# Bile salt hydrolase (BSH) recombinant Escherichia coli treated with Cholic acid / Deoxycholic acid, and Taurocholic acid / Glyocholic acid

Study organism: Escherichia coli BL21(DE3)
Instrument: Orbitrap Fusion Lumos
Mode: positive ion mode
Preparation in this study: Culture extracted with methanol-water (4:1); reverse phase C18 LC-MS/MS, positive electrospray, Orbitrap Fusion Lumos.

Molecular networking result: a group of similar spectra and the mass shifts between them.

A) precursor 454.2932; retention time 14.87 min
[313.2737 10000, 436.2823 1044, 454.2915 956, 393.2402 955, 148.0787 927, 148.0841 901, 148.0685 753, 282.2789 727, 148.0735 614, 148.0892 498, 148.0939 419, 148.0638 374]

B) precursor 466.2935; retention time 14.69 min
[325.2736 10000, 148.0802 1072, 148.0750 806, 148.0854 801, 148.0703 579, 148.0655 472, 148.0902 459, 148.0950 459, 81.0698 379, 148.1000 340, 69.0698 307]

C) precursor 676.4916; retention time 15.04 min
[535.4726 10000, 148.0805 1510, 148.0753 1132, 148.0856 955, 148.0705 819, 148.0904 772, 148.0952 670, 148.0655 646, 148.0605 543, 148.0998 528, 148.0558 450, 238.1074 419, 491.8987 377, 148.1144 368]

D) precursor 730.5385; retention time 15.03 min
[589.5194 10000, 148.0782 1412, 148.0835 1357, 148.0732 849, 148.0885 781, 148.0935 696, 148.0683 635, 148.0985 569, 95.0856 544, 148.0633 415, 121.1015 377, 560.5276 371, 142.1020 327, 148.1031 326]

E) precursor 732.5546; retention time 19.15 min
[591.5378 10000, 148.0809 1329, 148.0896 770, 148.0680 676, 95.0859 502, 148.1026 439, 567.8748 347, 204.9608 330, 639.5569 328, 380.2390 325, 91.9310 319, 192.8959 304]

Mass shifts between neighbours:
D to E: +2.0162, +H2
C to E: +56.0630, +C4H8
B to E: +266.2611, +C18H34O
A to E: +278.2614, +C19H34O

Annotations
E: PE 35:1, C40H78NO8P, [M+H]+; phosphatidylethanolamine by its class-specific fragments.
D: Fragments are those of a phosphatidylethanolamine. Mass fits PE 35:2, C40H76NO8P, as [M+H]+.
C: Level 3: PE 31:1 | C36H70NO8P | [M+H]+.
B: [M+H]+ of LPE 17:1, C22H44NO7P (rule-based lipid annotation).
A: Lipid: LPE 16:0 (C21H44NO7P, [M+H]+).
